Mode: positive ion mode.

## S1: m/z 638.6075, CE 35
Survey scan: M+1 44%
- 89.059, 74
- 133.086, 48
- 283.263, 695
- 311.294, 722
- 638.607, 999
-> Composition C40H80NO4+; not identified further. RT = 7.7 min.
Peak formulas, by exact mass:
638.607 precursor
311.294 C20H39O2+
283.263 C18H35O2+

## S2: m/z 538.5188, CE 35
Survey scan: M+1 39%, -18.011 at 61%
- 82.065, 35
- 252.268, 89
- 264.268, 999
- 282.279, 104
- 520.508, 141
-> [M+H]+ of Cer 18:1;O2/16:0, C34H67NO3 (rule-based lipid annotation). Double-bond positions are not determined. RT = 7.7 min.
Peak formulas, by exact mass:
520.508 C34H66NO2+
282.279 C18H36NO+
264.268 C18H34N+
252.268 C17H34N+

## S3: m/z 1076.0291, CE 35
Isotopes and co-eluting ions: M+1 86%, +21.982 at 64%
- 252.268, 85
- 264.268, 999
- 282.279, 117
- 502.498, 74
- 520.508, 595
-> Composition C68H135N2O6+; not identified further. RT = 7.7 min.
Peak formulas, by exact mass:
502.498 C34H64NO+
282.279 C18H36NO+
264.268 C18H34N+
252.268 C17H34N+

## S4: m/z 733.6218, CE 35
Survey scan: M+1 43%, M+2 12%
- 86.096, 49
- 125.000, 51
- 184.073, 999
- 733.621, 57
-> Ion C41H86N2O6P+, likely [M+H]+ of C41H85N2O6P; structure open. RT = 7.7 min.
Peak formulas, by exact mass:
733.621 precursor
184.073 C5H15NO4P+
125.000 C2H6O4P+
86.096 C5H12N+

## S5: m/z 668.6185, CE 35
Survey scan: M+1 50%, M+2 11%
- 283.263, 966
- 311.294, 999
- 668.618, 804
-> Best ion formula, uncertain: C41H82NO5+. RT = 7.8 min.
Peak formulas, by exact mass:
668.618 precursor
311.294 C20H39O2+
283.263 C18H35O2+

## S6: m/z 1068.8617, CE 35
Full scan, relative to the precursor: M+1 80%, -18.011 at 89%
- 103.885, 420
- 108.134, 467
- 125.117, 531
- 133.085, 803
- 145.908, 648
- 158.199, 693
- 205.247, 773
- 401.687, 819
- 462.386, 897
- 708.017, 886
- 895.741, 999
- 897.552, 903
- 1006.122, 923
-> No confident match or formula. RT = 7.8 min

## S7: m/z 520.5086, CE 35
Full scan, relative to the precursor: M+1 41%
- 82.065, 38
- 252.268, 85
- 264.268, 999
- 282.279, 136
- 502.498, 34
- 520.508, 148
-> Composition C34H66NO2+; not identified further. RT = 7.8 min.
Peak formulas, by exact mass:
520.508 precursor
282.279 C18H36NO+
264.268 C18H34N+
252.268 C17H34N+

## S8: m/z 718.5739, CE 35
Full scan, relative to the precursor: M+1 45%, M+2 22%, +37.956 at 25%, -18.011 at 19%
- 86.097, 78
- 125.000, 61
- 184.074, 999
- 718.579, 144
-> Ion C40H81NO7P+, likely [M+H]+ of C40H80NO7P; structure open. RT = 7.8 min.
Peak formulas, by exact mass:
718.579 precursor
184.074 C12H10NO+
125.000 C2H6O4P+
86.097 C5H12N+

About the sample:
Species: Homo sapiens
Instrument: Obitrap ID-X Tribrid
Decomposition stage: Fresh
Method: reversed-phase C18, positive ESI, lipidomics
Clinical group: deceased body donor
Time: 2-10 days (fresh, pre-placement)
Material: tibial bone
Project: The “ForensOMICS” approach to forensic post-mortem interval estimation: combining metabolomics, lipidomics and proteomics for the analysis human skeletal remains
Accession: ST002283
